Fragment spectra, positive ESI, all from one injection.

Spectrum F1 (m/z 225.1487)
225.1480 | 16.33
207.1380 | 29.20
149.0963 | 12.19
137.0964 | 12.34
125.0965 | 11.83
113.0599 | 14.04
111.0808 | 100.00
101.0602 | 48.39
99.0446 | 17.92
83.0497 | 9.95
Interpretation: The ion is C13H21O3+. Estimated probability 1.00. Elutes at 287 s.
Peaks:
83.0497: C5H7O+
99.0446: C5H7O2+
101.0602: C5H9O2+
111.0808: C7H11O+
113.0599: C6H9O2+
125.0965: C8H13O+
137.0964: C9H13O+ loss of C4H8O2
149.0963: C10H13O+ loss of C3H8O2
207.1380: C13H19O2+ loss of H2O
225.1480: C13H21O3+ precursor

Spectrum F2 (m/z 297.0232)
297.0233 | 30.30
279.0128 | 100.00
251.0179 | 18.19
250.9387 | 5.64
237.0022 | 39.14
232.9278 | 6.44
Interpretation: Likely formula C12H13BrN2O2 ([M+H]+, ion C12H14BrN2O2+). Estimated probability 0.97. Elutes at 300 s.
Peaks:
237.0022: C10H10BrN2+ loss of C2H4O2
251.0179: C11H12BrN2+ loss of CH2O2
279.0128: C12H12BrN2O+ loss of H2O
297.0233: C12H14BrN2O2+ precursor

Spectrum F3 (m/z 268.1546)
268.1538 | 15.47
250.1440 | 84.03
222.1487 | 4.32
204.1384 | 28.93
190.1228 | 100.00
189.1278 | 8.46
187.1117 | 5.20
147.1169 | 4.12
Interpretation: Likely formula C14H21NO4 ([M+H]+, ion C14H22NO4+). Estimated probability 0.82. Elutes at 322 s.
Peaks:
147.1169: C11H15+
187.1117: C13H15O+ loss of CH7NO3
189.1278: C13H17O+ loss of CH5NO3
190.1228: C12H16NO+ loss of C2H6O3
204.1384: C13H18NO+ loss of CH2O2 + H2O
222.1487: C13H20NO2+ loss of CH2O2
250.1440: C14H20NO3+ loss of H2O
268.1538: C14H22NO4+ precursor

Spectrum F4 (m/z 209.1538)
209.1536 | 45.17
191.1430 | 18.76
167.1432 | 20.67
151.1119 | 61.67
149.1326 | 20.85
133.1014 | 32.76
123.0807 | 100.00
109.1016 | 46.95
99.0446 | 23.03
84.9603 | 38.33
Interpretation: The ion is C13H21O2+. Estimated probability 1.00. Elutes at 289 s.
Peaks:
99.0446: C5H7O2+
109.1016: C8H13+
123.0807: C8H11O+ loss of C5H10O
133.1014: C10H13+ loss of C3H8O2
149.1326: C11H17+ loss of C2H4O2
151.1119: C10H15O+ loss of C3H6O
167.1432: C11H19O+ loss of C2H2O
191.1430: C13H19O+ loss of H2O
209.1536: C13H21O2+ precursor

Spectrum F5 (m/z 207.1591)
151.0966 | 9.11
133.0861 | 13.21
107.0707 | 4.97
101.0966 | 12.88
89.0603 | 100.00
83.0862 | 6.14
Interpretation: The ion is C10H23O4+. Estimated probability 1.00. Elutes at 316 s.
Peaks:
83.0862: C6H11+
89.0603: C4H9O2+
101.0966: C6H13O+
107.0707: C4H11O3+
133.0861: C6H13O3+ loss of C4H10O
151.0966: C6H15O4+ loss of C4H8

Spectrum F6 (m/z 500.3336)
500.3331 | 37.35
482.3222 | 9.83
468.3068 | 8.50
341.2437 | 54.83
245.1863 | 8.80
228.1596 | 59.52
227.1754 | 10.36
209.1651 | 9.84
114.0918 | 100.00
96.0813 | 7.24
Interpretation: Likely formula C25H45N3O7 ([M+H]+, ion C25H46N3O7+). Likely class: Fatty Acyls. Estimated probability 0.99. Elutes at 335 s.
Candidates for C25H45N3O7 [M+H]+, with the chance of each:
COC(=O)CCCCC(=O)NCCCCCC(=O)NCCCCCC(=O)NCCCCCC(=O)O (in silico): 0.13
other: 0.87
Peaks:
96.0813: C6H10N+
114.0918: C6H12NO+
209.1651: C12H21N2O+
227.1754: C12H23N2O2+
228.1596: C12H22NO3+
245.1863: C12H25N2O3+
341.2437: C18H33N2O4+
468.3068: C24H42N3O6+ loss of CH4O
482.3222: C25H44N3O6+ loss of H2O
500.3331: C25H46N3O7+ precursor

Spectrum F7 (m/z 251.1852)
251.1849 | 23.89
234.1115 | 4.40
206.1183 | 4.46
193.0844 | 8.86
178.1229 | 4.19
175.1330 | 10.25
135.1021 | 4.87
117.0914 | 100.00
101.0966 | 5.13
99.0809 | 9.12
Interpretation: Likely formula C12H26O5 ([M+H]+, ion C12H27O5+). Estimated probability 0.96. Elutes at 280 s.
Candidates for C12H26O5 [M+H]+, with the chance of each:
CC(O)COCC(C)OC(C)COCC(C)O: 0.29
Tetrapropylene glycol, CC(O)COC(C)COC(C)COC(C)CO: 0.18
CC(O)COC(C)COCC(C)OCC(C)O: 0.17
1-[2-[2-(2-hydroxypropoxy)propoxy]propoxy]propan-2-ol, CC(O)COCC(C)OCC(C)OCC(C)O: 0.09
3-[3-[3-(3-hydroxypropoxy)propoxy]propoxy]propan-1-ol, OCCCOCCCOCCCOCCCO: 0.09
other: 0.18
Peaks:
99.0809: C6H11O+
101.0966: C6H13O+
117.0914: C6H13O2+
135.1021: C6H15O3+
175.1330: C9H19O3+ loss of C3H8O2
251.1849: C12H27O5+ precursor

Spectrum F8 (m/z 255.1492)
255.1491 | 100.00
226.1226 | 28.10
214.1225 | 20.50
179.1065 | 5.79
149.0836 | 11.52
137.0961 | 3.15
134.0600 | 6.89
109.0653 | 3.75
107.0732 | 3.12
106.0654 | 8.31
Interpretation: The ion is C16H19N2O+. Estimated probability 1.00. Elutes at 311 s.
Peaks:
106.0654: C7H8N+
107.0732: C7H9N+•
109.0653: C7H9O+
134.0600: C8H8NO+
137.0961: C9H13O+
149.0836: C9H11NO+•
214.1225: C14H16NO+ loss of C2H3N
226.1226: C15H16NO+ loss of CH3N
255.1491: C16H19N2O+ precursor

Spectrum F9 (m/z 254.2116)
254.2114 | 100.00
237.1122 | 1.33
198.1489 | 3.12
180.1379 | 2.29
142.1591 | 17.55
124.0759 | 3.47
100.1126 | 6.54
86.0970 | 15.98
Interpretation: The ion is C15H28NO2+. Estimated probability 0.99. Elutes at 287 s.
Peaks:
86.0970: C5H12N+
100.1126: C6H14N+
124.0759: C7H10NO+
142.1591: C9H20N+
180.1379: C11H18NO+ loss of C4H10O
198.1489: C11H20NO2+ loss of C4H8
254.2114: C15H28NO2+ precursor

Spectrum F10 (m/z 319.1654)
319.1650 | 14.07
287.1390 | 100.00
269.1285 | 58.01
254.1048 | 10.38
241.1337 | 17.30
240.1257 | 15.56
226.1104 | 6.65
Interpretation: Ion formula probably C17H23N2O4+. Estimated probability 0.79. Elutes at 285 s.
Peaks:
240.1257: C15H16N2O+•
241.1337: C15H17N2O+ loss of C2H6O3
254.1048: C15H14N2O2+•
269.1285: C16H17N2O2+ loss of CH6O2
287.1390: C16H19N2O3+ loss of CH4O
319.1650: C17H23N2O4+ precursor

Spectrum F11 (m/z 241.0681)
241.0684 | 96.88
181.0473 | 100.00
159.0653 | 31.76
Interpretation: [M+Na]+ of C9H14O6: triacetin, CC(=O)OCC(COC(C)=O)OC(C)=O. Estimated probability 0.92. Elutes at 300 s.
Candidates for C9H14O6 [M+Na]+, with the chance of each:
triacetin, CC(=O)OCC(COC(C)=O)OC(C)=O: 0.92
other: 0.08
Peaks:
159.0653: C7H11O4+ loss of C2H3NaO2
181.0473: C7H10NaO4+ loss of C2H4O2
241.0684: C9H14NaO6+ precursor

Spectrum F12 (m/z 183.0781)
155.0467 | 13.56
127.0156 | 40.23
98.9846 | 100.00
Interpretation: [M+H]+ of C6H15O4P: Triethyl phosphate, CCOP(=O)(OCC)OCC. Estimated probability 0.98. Elutes at 320 s.
Candidates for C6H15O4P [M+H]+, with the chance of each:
Triethyl phosphate, CCOP(=O)(OCC)OCC: 0.98
other: 0.02
Peaks:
98.9846: H4O4P+ loss of C6H12
127.0156: C2H8O4P+ loss of C4H8
155.0467: C4H12O4P+ loss of C2H4

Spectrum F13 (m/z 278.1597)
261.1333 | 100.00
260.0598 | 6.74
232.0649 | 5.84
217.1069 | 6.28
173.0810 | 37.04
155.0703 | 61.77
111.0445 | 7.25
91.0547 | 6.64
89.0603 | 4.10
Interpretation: The ion is C12H24NO6+. Estimated probability 1.00. Elutes at 298 s.
Peaks:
89.0603: C4H9O2+
91.0547: C7H7+
111.0445: C6H7O2+
173.0810: C8H13O4+
217.1069: C10H17O5+ loss of C2H7NO
261.1333: C12H21O6+ loss of NH3

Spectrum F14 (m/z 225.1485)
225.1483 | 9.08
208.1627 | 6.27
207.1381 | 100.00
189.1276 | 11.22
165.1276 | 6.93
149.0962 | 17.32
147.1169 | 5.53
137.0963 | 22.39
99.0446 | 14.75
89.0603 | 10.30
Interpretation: Likely formula C13H20O3 ([M+H]+, ion C13H21O3+). Estimated probability 0.89. Elutes at 316 s.
Peaks:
99.0446: C5H7O2+
137.0963: C9H13O+ loss of C4H8O2
147.1169: C11H15+ loss of C2H6O3
149.0962: C10H13O+ loss of C3H8O2
165.1276: C11H17O+ loss of C2H4O2
189.1276: C13H17O+ loss of 2 H2O
207.1381: C13H19O2+ loss of H2O
225.1483: C13H21O3+ precursor

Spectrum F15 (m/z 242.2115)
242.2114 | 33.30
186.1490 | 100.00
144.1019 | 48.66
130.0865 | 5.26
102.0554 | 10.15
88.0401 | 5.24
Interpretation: Likely formula C14H27NO2 ([M+H]+, ion C14H28NO2+). Estimated probability 0.85. Elutes at 308 s.
Peaks:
88.0401: C3H6NO2+
102.0554: C4H8NO2+
130.0865: C6H12NO2+
144.1019: C7H14NO2+ loss of C7H14
186.1490: C10H20NO2+ loss of C4H8
242.2114: C14H28NO2+ precursor

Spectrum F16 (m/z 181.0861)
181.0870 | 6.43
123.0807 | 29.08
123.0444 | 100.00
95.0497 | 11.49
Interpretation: Likely formula C10H12O3 ([M+H]+, ion C10H13O3+). Estimated probability 0.78. Elutes at 324 s.
Peaks:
95.0497: C6H7O+ loss of C4H6O2
123.0444: C7H7O2+ loss of C3H6O
123.0807: C8H11O+ loss of C2H2O2
181.0870: C10H13O3+ precursor

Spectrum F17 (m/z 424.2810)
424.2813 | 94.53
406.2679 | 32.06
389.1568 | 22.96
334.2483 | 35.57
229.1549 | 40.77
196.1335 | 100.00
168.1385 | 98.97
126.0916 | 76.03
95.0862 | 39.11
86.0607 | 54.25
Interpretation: The ion is C22H38N3O5+. Estimated probability 0.99. Elutes at 339 s.
Peaks:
86.0607: C4H8NO+
95.0862: C7H11+
126.0916: C7H12NO+
168.1385: C10H18NO+
196.1335: C11H18NO2+
229.1549: C11H21N2O3+
424.2813: C22H38N3O5+ precursor

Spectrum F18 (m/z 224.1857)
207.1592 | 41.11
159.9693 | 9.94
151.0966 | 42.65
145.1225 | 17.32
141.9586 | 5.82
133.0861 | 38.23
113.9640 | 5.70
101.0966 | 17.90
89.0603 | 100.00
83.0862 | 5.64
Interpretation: [M+NH4]+ of C10H22O4: Triethylene glycol monobutyl ether, CCCCOCCOCCOCCO. Estimated probability 0.98. Elutes at 317 s.
Candidates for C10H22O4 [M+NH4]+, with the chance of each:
Triethylene glycol monobutyl ether, CCCCOCCOCCOCCO: 0.98
other: 0.02
Peaks:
83.0862: C6H11+
89.0603: C4H9O2+ (piece *CCOCCO)
101.0966: C6H13O+ (piece *CCOCCCC)
145.1225: C8H17O2+ (piece *CCOCCOCCCC)
151.0966: C6H15O4+ (piece *OCCOCCOCCO)
207.1592: C10H23O4+ loss of NH3

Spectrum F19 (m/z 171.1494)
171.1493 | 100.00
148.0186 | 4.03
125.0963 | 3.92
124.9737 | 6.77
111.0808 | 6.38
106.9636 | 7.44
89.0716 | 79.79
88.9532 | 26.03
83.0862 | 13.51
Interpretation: Likely formula C9H18N2O ([M+H]+, ion C9H19N2O+). Estimated probability 0.94. Elutes at 336 s.
Peaks:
83.0862: C6H11+ loss of C3H8N2O
89.0716: C3H9N2O+ loss of C6H10
111.0808: C7H11O+ loss of C2H8N2
125.0963: C8H13O+ loss of CH6N2
171.1493: C9H19N2O+ precursor

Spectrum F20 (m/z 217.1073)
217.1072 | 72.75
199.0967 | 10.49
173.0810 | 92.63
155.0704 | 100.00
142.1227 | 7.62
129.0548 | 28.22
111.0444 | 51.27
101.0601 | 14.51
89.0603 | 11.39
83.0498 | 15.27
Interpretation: The ion is C10H17O5+. Estimated probability 0.99. Elutes at 288 s.
Peaks:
83.0498: C5H7O+
89.0603: C4H9O2+
101.0601: C5H9O2+
111.0444: C6H7O2+
129.0548: C6H9O3+ loss of C4H8O2
155.0704: C8H11O3+ loss of C2H6O2
173.0810: C8H13O4+ loss of C2H4O
199.0967: C10H15O4+ loss of H2O
217.1072: C10H17O5+ precursor

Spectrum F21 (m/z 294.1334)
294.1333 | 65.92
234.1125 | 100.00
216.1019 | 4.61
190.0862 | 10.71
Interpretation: Likely formula C15H19NO5 ([M+H]+, ion C15H20NO5+). Estimated probability 0.73. Elutes at 282 s.
Peaks:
190.0862: C11H12NO2+
216.1019: C13H14NO2+ loss of C2H6O3
234.1125: C13H16NO3+ loss of C2H4O2
294.1333: C15H20NO5+ precursor

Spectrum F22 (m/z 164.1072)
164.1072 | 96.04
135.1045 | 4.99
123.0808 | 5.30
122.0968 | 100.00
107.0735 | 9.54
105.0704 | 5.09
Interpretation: Likely formula C10H13NO ([M+H]+, ion C10H14NO+). Likely class: Benzene and substituted derivatives. Estimated probability 0.98. Elutes at 338 s.
Candidates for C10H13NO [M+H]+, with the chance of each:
N-(2,4-Dimethylphenyl)acetamide, CC(=O)Nc1ccc(C)cc1C: 0.06
N-(2,6-Dimethylphenyl)acetamide, CC(=O)Nc1c(C)cccc1C: 0.05
other: 0.89
Peaks:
105.0704: C8H9+ loss of C2H5NO
122.0968: C8H12N+ loss of C2H2O
123.0808: C8H11O+ loss of C2H3N
164.1072: C10H14NO+ precursor

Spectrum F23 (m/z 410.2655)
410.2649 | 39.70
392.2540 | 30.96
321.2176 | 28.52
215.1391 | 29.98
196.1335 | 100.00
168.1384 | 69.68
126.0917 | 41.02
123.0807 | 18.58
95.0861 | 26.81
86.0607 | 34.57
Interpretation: Ion formula probably C21H36N3O5+. Estimated probability 0.70. Elutes at 333 s.
Peaks:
86.0607: C4H8NO+
95.0861: C7H11+
123.0807: C8H11O+
126.0917: C7H12NO+
168.1384: C10H18NO+
196.1335: C11H18NO2+
215.1391: C10H19N2O3+
321.2176: C18H29N2O3+ loss of C3H7NO2
392.2540: C21H34N3O4+ loss of H2O
410.2649: C21H36N3O5+ precursor

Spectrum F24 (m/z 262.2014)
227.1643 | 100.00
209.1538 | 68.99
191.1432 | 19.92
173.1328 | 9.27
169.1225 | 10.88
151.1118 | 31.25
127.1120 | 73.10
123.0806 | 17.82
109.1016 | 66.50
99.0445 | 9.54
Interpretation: Likely formula C13H24O4 ([M+NH4]+, ion C13H28NO4+). Estimated probability 0.99. Elutes at 285 s.
Candidates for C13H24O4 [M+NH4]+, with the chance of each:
CC(=O)CCC(O)C1(C)CCC(C(C)(C)O)O1: 0.11
other: 0.89
Peaks:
99.0445: C5H7O2+
109.1016: C8H13+
123.0806: C8H11O+
127.1120: C8H15O+
151.1118: C10H15O+
169.1225: C10H17O2+ loss of C3H11NO2
173.1328: C13H17+ loss of H11NO4
191.1432: C13H19O+ loss of H9NO3
209.1538: C13H21O2+ loss of 2 H2O + NH3
227.1643: C13H23O3+ loss of H2O + NH3

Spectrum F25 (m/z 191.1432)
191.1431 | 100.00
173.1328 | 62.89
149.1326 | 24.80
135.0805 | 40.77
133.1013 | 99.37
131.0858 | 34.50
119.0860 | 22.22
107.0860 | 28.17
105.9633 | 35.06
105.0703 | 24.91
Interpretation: The ion is C13H19O+. Estimated probability 1.00. Elutes at 290 s.
Peaks:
105.0703: C8H9+ loss of C5H10O
107.0860: C8H11+ loss of C5H8O
119.0860: C9H11+ loss of C4H8O
131.0858: C10H11+ loss of C3H8O
133.1013: C10H13+ loss of C3H6O
135.0805: C9H11O+ loss of C4H8
149.1326: C11H17+ loss of C2H2O
173.1328: C13H17+ loss of H2O
191.1431: C13H19O+ precursor

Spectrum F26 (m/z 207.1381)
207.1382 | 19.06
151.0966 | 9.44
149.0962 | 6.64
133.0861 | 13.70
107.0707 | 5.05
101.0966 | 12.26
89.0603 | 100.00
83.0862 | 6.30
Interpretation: The ion is C13H19O2+. Estimated probability 1.00. Elutes at 317 s.
Peaks:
83.0862: C6H11+
101.0966: C6H13O+
149.0962: C10H13O+ loss of C3H6O
207.1382: C13H19O2+ precursor

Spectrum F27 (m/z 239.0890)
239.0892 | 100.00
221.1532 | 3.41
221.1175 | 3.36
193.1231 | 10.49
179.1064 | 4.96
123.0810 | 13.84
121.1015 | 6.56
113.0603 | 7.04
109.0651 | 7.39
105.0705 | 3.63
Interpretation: The ion is C10H16NaO5+. This ion alone may not settle the call. Estimated probability 0.93. Elutes at 336 s.
Peaks:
105.0705: C8H9+
109.0651: C7H9O+
113.0603: C6H9O2+
121.1015: C9H13+
123.0810: C8H11O+
239.0892: C10H16NaO5+ precursor

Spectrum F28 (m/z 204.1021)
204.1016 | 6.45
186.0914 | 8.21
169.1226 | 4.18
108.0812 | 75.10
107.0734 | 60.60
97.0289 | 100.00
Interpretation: The ion is C12H14NO2+. Estimated probability 1.00. Elutes at 288 s.
Peaks:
97.0289: C5H5O2+
107.0734: C7H9N+•
108.0812: C7H10N+ loss of C5H4O2
186.0914: C12H12NO+ loss of H2O
204.1016: C12H14NO2+ precursor

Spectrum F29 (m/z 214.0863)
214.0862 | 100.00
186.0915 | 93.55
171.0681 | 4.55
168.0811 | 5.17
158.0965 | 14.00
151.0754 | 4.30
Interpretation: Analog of 3-acetyl-2-methylquinoline-4-carboxylic acid (CC(=O)c1c(C)nc2ccccc2c1C(=O)O); mass difference -15.9949, -O. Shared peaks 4, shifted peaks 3. Likely C13H11NO2, observed as [M+H]+. The link is tentative. Elutes at 315 s.
Peaks:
158.0965: C11H12N+ loss of C2O2
168.0811: C12H10N+ loss of CH2O2
186.0915: C12H12NO+ loss of CO
214.0862: C13H12NO2+ precursor

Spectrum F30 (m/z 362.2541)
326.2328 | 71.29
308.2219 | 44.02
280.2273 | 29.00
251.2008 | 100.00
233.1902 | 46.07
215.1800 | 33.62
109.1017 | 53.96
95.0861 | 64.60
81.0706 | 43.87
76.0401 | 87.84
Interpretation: Likely formula C18H35NO6 ([M+H]+, ion C18H36NO6+). Estimated probability 0.99. Elutes at 325 s.
Candidates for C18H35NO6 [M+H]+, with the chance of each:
O=C(O)CNC(=O)CCCCCCCC(O)C(O)CCCCCCO (in silico): 0.16
other: 0.84
Peaks:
76.0401: C2H6NO2+
81.0706: C6H9+
95.0861: C7H11+
109.1017: C8H13+
215.1800: C16H23+
233.1902: C16H25O+
251.2008: C16H27O2+
280.2273: C17H30NO2+ loss of CH6O4
308.2219: C18H30NO3+ loss of 3 H2O
326.2328: C18H32NO4+ loss of 2 H2O

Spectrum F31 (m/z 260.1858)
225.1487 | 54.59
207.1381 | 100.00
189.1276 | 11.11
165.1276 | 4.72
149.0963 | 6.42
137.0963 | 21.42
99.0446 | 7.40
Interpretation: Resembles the [M+NH4]+ spectrum of a known compound (CC(C)(O)C1CC=C(CCO)C(O)C1, m/z 218.1751); the precursor differs by +C2H2O. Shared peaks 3, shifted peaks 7. That gives C13H22O4 ([M+NH4]+). The scaffold is a hypothesis. Elutes at 309 s.
Peaks:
137.0963: C9H13O+
149.0963: C10H13O+
165.1276: C11H17O+ loss of C2H9NO3
189.1276: C13H17O+ loss of H9NO3
207.1381: C13H19O2+ loss of 2 H2O + NH3
225.1487: C13H21O3+ loss of H2O + NH3

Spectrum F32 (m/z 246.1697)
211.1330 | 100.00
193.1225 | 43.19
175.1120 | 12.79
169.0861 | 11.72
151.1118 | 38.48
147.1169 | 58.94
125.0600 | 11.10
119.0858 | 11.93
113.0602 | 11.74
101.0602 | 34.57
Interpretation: The ion is C12H24NO4+. Estimated probability 1.00. Elutes at 279 s.
Peaks:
101.0602: C5H9O2+
113.0602: C6H9O2+
119.0858: C9H11+
125.0600: C7H9O2+
147.1169: C11H15+ loss of CH9NO4
151.1118: C10H15O+ loss of C2H9NO3
169.0861: C9H13O3+ loss of C3H11NO
175.1120: C12H15O+ loss of H9NO3
193.1225: C12H17O2+ loss of 2 H2O + NH3
211.1330: C12H19O3+ loss of H2O + NH3

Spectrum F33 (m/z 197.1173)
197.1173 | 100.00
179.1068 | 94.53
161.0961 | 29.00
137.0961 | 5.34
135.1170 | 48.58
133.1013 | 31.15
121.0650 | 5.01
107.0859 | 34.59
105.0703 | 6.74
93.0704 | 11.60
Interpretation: Neutral formula C11H16O3 ([M+H]+); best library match Loliolide, SMILES CC1(C)CC(O)CC2(C)OC(=O)C=C12. Elutes at 295 s.
Peaks:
93.0704: C7H9+
105.0703: C8H9+ loss of C3H8O3
107.0859: C8H11+ loss of C3H6O3
121.0650: C8H9O+ loss of C3H8O2
133.1013: C10H13+ loss of CH2O2 + H2O
135.1170: C10H15+ loss of CH2O3
137.0961: C9H13O+ loss of C2H4O2
161.0961: C11H13O+ loss of 2 H2O
179.1068: C11H15O2+ loss of H2O
197.1173: C11H17O3+ precursor

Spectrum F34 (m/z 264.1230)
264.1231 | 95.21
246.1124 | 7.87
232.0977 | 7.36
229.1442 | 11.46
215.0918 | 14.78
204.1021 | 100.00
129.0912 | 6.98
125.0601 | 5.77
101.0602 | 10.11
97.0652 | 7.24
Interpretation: The ion is C14H18NO4+. Estimated probability 1.00. Elutes at 321 s.
Peaks:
97.0652: C6H9O+
101.0602: C5H9O2+
125.0601: C7H9O2+
129.0912: C7H13O2+
204.1021: C12H14NO2+ loss of C2H4O2
232.0977: C13H14NO3+ loss of CH4O
246.1124: C14H16NO3+ loss of H2O
264.1231: C14H18NO4+ precursor

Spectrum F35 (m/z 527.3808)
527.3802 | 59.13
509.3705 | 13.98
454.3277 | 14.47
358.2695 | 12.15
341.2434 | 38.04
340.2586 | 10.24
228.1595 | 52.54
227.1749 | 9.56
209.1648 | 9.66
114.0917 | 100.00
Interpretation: Likely formula C27H50N4O6 ([M+H]+, ion C27H51N4O6+). Likely class: Fatty Acyls. Estimated probability 0.97. Elutes at 310 s.
Candidates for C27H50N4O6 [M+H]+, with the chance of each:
CCC(=O)NCCCCCC(=O)NCCCCCC(=O)NCCCCCC(=O)NCCCCCC(=O)O (in silico): 0.22
other: 0.78
Peaks:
114.0917: C6H12NO+
209.1648: C12H21N2O+
228.1595: C12H22NO3+
341.2434: C18H33N2O4+
454.3277: C24H44N3O5+ loss of C3H7NO
509.3705: C27H49N4O5+ loss of H2O
527.3802: C27H51N4O6+ precursor

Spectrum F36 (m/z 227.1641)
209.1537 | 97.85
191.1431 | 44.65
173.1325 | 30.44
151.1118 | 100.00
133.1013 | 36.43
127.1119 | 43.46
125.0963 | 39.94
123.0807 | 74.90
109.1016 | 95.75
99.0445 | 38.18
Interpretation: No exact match. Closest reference: 7-methylidene-10-oxo-4-propan-2-ylundec-5-enoic acid, C=C(C=CC(CCC(=O)O)C(C)C)CCC(C)=O ([M+H]+ 253.1798), shifted by -26.0157 (-C2H2). (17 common, 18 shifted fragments) That gives C13H22O3 ([M+H]+). Treat the relationship as a lead only. Elutes at 293 s.
Peaks:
99.0445: C5H7O2+
109.1016: C8H13+
123.0807: C8H11O+
127.1119: C8H15O+
133.1013: C10H13+ loss of C3H10O3
151.1118: C10H15O+ loss of C3H8O2
173.1325: C13H17+ loss of 3 H2O
191.1431: C13H19O+ loss of 2 H2O
209.1537: C13H21O2+ loss of H2O

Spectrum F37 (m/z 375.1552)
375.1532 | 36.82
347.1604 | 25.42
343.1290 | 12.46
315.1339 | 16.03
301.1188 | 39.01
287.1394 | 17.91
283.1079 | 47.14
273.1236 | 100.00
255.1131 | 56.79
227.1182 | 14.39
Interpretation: Likely formula C19H22N2O6 ([M+H]+, ion C19H23N2O6+). Estimated probability 0.89. Elutes at 326 s.
Peaks:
227.1182: C14H15N2O+
255.1131: C15H15N2O2+
273.1236: C15H17N2O3+
283.1079: C16H15N2O3+ loss of C3H8O3
287.1394: C16H19N2O3+ loss of C3H4O3
301.1188: C16H17N2O4+ loss of C3H6O2
315.1339: C17H19N2O4+ loss of C2H4O2
343.1290: C18H19N2O5+ loss of CH4O
347.1604: C18H23N2O5+ loss of CO
375.1532: C19H23N2O6+ precursor

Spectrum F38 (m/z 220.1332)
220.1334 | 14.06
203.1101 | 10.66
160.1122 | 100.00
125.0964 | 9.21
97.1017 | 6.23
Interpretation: Ion formula probably C13H18NO2+. Estimated probability 0.85. Elutes at 318 s.
Peaks:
97.1017: C7H13+
125.0964: C8H13O+ loss of C5H5NO
160.1122: C11H14N+ loss of C2H4O2
220.1334: C13H18NO2+ precursor

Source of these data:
Source given for the study: environmental samples
Acquired on: Q Exactive
Method: acidic mobile phase
Material: seawater dissolved organic matter
Setting: surface seawater, pier
Study: 2D-DOM I
Accession: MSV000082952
